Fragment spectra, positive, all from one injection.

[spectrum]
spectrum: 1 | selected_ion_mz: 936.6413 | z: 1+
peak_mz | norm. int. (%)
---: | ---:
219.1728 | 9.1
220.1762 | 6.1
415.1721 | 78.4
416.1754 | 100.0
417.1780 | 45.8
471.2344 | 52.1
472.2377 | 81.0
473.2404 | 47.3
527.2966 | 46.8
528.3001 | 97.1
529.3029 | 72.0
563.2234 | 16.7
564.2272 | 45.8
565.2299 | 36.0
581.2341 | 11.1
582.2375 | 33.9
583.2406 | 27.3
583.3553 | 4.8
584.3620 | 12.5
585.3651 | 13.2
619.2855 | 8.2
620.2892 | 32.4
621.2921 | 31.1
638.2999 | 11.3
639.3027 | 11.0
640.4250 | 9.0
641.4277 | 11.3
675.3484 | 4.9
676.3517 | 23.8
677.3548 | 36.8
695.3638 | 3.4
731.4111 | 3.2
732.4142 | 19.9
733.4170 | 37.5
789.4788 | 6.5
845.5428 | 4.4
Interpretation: No annotation. Retention time: 8.6 min. Collision energy 27.

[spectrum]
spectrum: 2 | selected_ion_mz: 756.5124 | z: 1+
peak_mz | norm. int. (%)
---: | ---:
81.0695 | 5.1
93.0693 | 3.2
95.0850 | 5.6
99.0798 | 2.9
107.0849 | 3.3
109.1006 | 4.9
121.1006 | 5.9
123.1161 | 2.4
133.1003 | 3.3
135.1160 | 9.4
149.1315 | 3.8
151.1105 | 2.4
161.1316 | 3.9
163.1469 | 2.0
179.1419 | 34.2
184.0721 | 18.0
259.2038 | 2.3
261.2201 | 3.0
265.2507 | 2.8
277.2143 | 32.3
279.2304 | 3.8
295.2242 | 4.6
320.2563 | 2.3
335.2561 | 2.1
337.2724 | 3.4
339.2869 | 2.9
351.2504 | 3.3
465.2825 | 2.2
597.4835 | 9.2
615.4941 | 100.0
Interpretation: Composition C41H75NO9P+; not identified further. Class: Glycerophospholipids. Confidence 0.98. Retention time: 8.7 min. Collision energy 27.
Fragment ions: 81.0695 = C6H9+; 95.0850 = C7H11+; 109.1006 = C8H13+; 121.1006 = C9H13+; 135.1160 = C10H15+; 179.1419 = C12H19O+; 184.0721 = C5H15NO4P+; 277.2143 = C18H29O2+; 295.2242 = C18H31O3+; 615.4941 = C39H67O5+ loss of C2H8NO4P

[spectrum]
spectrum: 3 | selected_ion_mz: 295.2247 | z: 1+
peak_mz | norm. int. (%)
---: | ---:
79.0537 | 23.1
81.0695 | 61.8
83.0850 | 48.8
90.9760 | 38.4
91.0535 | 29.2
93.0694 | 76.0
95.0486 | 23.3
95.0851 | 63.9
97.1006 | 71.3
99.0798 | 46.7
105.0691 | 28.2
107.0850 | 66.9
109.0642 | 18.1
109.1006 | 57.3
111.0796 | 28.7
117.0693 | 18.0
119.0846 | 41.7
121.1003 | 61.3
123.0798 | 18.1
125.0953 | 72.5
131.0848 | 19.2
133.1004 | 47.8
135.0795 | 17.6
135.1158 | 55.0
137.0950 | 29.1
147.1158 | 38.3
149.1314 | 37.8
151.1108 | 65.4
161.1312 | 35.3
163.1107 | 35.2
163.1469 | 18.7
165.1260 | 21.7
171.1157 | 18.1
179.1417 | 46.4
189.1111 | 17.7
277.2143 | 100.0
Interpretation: Composition C18H31O3+; not identified further. Confidence 1.00. Retention time: 8.8 min. Collision energy 27.
Fragment ions: 79.0537 = C6H7+; 81.0695 = C6H9+; 83.0850 = C6H11+; 91.0535 = C7H7+; 93.0694 = C7H9+; 95.0486 = C6H7O+; 95.0851 = C7H11+; 97.1006 = C7H13+ loss of C11H18O3; 99.0798 = C6H11O+ loss of C12H20O2; 105.0691 = C8H9+ loss of C10H22O3; 107.0850 = C8H11+ loss of C10H20O3; 109.0642 = C7H9O+ loss of C11H22O2; 109.1006 = C8H13+ loss of C10H18O3; 111.0796 = C7H11O+ loss of C11H20O2; 117.0693 = C9H9+ loss of C9H22O3; 119.0846 = C9H11+ loss of C9H20O3; 121.1003 = C9H13+ loss of C9H18O3; 123.0798 = C8H11O+ loss of C10H20O2; 125.0953 = C8H13O+ loss of C10H18O2; 131.0848 = C10H11+ loss of C8H20O3; 133.1004 = C10H13+ loss of C8H18O3; 135.0795 = C9H11O+ loss of C9H20O2; 135.1158 = C10H15+ loss of C8H16O3; 137.0950 = C9H13O+ loss of C9H18O2; 147.1158 = C11H15+ loss of C7H16O3; 149.1314 = C11H17+ loss of C7H14O3; 151.1108 = C10H15O+ loss of C8H16O2; 161.1312 = C12H17+ loss of C6H14O3; 163.1107 = C11H15O+ loss of C7H16O2; 163.1469 = C12H19+ loss of C6H12O3; 165.1260 = C11H17O+ loss of C7H14O2; 179.1417 = C12H19O+ loss of C6H12O2; 277.2143 = C18H29O2+ loss of H2O

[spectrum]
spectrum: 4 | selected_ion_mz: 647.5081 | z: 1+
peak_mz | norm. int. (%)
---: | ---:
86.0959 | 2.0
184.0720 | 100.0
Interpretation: Ion C35H72N2O6P+, likely [M+H]+ of C35H71N2O6P; structure open. Confidence 1.00. Retention time: 8.8 min. Collision energy 27.
Fragment ions: 184.0720 = C5H15NO4P+

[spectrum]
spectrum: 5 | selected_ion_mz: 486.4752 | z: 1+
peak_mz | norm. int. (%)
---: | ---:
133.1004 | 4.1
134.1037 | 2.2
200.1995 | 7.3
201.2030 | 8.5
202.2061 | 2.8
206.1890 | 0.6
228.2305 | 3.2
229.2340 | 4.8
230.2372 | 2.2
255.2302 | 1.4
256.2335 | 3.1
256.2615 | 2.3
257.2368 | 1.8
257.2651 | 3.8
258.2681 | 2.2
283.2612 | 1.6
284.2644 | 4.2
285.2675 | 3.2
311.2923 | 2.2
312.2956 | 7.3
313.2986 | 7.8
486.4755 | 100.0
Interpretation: Not annotated. Retention time: 8.7 min. Collision energy 27.

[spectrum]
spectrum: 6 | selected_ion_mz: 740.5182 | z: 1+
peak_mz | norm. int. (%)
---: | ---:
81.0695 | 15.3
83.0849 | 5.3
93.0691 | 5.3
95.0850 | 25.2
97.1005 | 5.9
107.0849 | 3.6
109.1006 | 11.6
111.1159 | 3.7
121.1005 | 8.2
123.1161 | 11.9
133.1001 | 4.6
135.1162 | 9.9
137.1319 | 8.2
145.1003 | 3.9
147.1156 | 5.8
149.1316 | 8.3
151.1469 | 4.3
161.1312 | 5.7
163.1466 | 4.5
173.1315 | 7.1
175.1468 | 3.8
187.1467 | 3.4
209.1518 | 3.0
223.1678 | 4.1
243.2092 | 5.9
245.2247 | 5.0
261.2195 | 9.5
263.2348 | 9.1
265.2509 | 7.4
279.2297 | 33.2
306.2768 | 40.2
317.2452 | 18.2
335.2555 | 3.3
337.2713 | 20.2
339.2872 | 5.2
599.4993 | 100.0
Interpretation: [M+H]+ of PE 36:4, C41H74NO8P (rule-based lipid annotation). Only the total of carbons and double bonds is known. Retention time: 8.8 min. Collision energy 27.
Fragment ions: 81.0695 = C6H9+; 83.0849 = C6H11+; 93.0691 = C7H9+; 95.0850 = C7H11+; 97.1005 = C7H13+; 109.1006 = C8H13+; 121.1005 = C9H13+; 123.1161 = C9H15+; 133.1001 = C10H13+; 135.1162 = C10H15+; 137.1319 = C10H17+; 147.1156 = C11H15+; 149.1316 = C11H17+; 151.1469 = C11H19+; 161.1312 = C12H17+; 163.1466 = C12H19+; 173.1315 = C13H17+; 223.1678 = C14H23O2+; 243.2092 = C18H27+; 245.2247 = C18H29+; 261.2195 = C18H29O+; 263.2348 = C18H31O+; 265.2509 = C18H33O+; 279.2297 = C18H31O2+; 306.2768 = C20H36NO+; 317.2452 = C21H33O2+; 337.2713 = C21H37O3+; 339.2872 = C21H39O3+; 599.4993 = C39H67O4+ loss of C2H8NO4P

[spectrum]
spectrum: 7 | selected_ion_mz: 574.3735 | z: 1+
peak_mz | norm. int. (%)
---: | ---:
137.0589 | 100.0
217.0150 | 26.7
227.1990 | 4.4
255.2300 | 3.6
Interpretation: Ion C30H56NO7S+, likely [M+NH4]+ of C30H52O7S; structure open. Confidence 0.97. Retention time: 8.8 min. Collision energy 27.
Candidates for C30H52O7S [M+NH4]+, with the chance of each: CCCCCCCCCCCCCCCCCCCCCC(=O)OCCc1ccc(O)c(OS(=O)(=O)O)c1 (in silico) (0.12); CCCCCCCCCCCCCCCCCCCCCC(=O)OCCc1ccc(OS(=O)(=O)O)c(O)c1 (in silico) (0.06); not listed (0.82)
Fragment ions: 137.0589 = C8H9O2+; 217.0150 = C8H9O5S+; 227.1990 = C14H27O2+

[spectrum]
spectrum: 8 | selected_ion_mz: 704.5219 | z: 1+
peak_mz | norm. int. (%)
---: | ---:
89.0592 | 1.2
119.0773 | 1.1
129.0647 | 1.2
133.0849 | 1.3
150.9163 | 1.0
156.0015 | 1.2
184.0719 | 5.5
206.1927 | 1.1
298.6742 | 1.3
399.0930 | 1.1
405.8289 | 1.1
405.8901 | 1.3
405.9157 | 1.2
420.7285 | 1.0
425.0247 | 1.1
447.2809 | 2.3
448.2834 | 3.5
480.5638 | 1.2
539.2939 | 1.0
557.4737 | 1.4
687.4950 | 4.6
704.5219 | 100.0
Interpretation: Fragments are those of a phosphatidylcholine. Mass fits PC 30:1, C38H74NO8P, as [M+H]+. Retention time: 8.6 min. Collision energy 27.
Fragment ions: 184.0719 = C5H15NO4P+; 687.4950 = C38H72O8P+ loss of NH3; 704.5219 = C38H75NO8P+ (precursor)

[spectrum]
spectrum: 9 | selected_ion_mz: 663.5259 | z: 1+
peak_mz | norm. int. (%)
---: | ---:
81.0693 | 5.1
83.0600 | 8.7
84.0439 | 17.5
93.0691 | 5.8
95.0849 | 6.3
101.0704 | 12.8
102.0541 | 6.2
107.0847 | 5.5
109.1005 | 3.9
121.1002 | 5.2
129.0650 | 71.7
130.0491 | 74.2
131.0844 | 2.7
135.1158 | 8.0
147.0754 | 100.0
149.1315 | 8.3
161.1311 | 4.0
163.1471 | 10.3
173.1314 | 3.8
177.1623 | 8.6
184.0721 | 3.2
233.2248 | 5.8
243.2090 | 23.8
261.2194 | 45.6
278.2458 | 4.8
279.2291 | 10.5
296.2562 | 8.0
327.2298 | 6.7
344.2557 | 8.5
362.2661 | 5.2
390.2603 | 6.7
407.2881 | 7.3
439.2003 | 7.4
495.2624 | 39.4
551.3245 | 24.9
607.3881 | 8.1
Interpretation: Ion C39H71N2O6+, likely [M+H]+ of C39H70N2O6; structure open. Confidence 0.91. Retention time: 8.6 min. Collision energy 27.
Candidates for C39H70N2O6 [M+H]+, with the chance of each: CCCCCC=CCC=CC(CCCCCCC(=O)NC(CCC(N)=O)C(=O)O)OC(=O)CCCCCCCCCCCCCCC (in silico) (0.19); not listed (0.81)
Fragment ions: 81.0693 = C6H9+; 83.0600 = C4H7N2+; 84.0439 = C4H6NO+; 93.0691 = C7H9+; 95.0849 = C7H11+; 101.0704 = C4H9N2O+; 102.0541 = C4H8NO2+; 107.0847 = C8H11+; 121.1002 = C9H13+; 129.0650 = C5H9N2O2+; 130.0491 = C5H8NO3+; 135.1158 = C10H15+; 147.0754 = C5H11N2O3+; 149.1315 = C11H17+; 161.1311 = C12H17+; 163.1471 = C12H19+; 177.1623 = C13H21+; 233.2248 = C17H29+; 243.2090 = C18H27+; 261.2194 = C18H29O+; 278.2458 = C18H32NO+; 279.2291 = C18H31O2+; 296.2562 = C18H34NO2+; 327.2298 = C22H31O2+; 344.2557 = C22H34NO2+; 362.2661 = C22H36NO3+; 390.2603 = C23H36NO4+; 407.2881 = C23H39N2O4+

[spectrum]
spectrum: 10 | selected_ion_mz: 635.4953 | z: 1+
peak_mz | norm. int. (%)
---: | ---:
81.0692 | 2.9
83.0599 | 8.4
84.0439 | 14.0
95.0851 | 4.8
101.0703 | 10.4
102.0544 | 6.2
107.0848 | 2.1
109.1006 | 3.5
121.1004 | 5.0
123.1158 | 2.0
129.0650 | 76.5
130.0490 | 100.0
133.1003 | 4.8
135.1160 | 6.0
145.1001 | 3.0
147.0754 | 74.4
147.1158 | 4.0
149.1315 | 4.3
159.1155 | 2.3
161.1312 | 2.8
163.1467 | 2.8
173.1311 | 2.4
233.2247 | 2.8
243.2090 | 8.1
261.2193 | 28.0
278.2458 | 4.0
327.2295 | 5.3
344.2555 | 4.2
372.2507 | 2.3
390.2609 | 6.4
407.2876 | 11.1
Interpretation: Ion C37H67N2O6+, likely [M+H]+ of C37H66N2O6; structure open. Class: Carboxylic acids and derivatives. Confidence 0.92. Retention time: 8.7 min. Collision energy 27.
Candidates for C37H66N2O6 [M+H]+, with the chance of each: CCCCCC=CCC=CC(CCCCCCC(=O)NC(CCC(N)=O)C(=O)O)OC(=O)CCCCCCCCCCCCC (in silico) (0.17); CCC=CCC=CC(CCCCCCCCCC(=O)NC(CCC(N)=O)C(=O)O)OC(=O)CCCCCCCCCCCCC (in silico) (0.05); not listed (0.78)
Fragment ions: 83.0599 = C4H7N2+; 84.0439 = C4H6NO+; 95.0851 = C7H11+; 101.0703 = C4H9N2O+; 102.0544 = C4H8NO2+; 121.1004 = C9H13+; 129.0650 = C5H9N2O2+; 130.0490 = C5H8NO3+; 133.1003 = C10H13+; 135.1160 = C10H15+; 147.0754 = C5H11N2O3+; 149.1315 = C11H17+; 243.2090 = C18H27+; 261.2193 = C18H29O+; 327.2295 = C22H31O2+; 344.2555 = C22H34NO2+; 390.2609 = C23H36NO4+; 407.2876 = C23H39N2O4+

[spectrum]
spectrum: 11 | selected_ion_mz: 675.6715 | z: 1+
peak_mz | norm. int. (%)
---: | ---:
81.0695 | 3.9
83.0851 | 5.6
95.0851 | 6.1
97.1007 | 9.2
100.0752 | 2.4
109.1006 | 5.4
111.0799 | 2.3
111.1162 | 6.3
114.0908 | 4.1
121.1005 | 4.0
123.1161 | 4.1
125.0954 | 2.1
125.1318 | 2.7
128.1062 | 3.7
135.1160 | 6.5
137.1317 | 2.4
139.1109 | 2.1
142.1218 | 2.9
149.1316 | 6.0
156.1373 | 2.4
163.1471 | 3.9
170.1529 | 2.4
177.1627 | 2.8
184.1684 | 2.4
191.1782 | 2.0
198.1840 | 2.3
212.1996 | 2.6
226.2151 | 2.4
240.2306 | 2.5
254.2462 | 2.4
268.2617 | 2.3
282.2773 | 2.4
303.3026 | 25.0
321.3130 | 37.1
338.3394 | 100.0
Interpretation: Composition C44H87N2O2+; not identified further. Class: Fatty Acyls. Confidence 0.99. Retention time: 8.6 min. Collision energy 27.
Fragment ions: 83.0851 = C6H11+; 95.0851 = C7H11+; 97.1007 = C7H13+; 109.1006 = C8H13+; 111.1162 = C8H15+; 114.0908 = C6H12NO+; 123.1161 = C9H15+; 135.1160 = C10H15+; 149.1316 = C11H17+; 303.3026 = C22H39+; 321.3130 = C22H41O+; 338.3394 = C22H44NO+

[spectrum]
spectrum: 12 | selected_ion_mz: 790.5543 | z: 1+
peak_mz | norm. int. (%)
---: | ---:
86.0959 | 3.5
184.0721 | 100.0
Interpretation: Ion C42H81NO10P+, likely [M+H]+ of C42H80NO10P; structure open. Class: Glycerophospholipids. Confidence 0.94. Retention time: 8.5 min. Collision energy 27.
Fragment ions: 184.0721 = C5H15NO4P+

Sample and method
Organism or sample type: Helicoverpa armigera
Instrument: Thermo Fusion Tribrid Orbitrap
Material: whole larvae
Method: positive mode
Medium: artificial diet
Treatment: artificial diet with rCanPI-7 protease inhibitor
Time: late response (48 h)
Sample: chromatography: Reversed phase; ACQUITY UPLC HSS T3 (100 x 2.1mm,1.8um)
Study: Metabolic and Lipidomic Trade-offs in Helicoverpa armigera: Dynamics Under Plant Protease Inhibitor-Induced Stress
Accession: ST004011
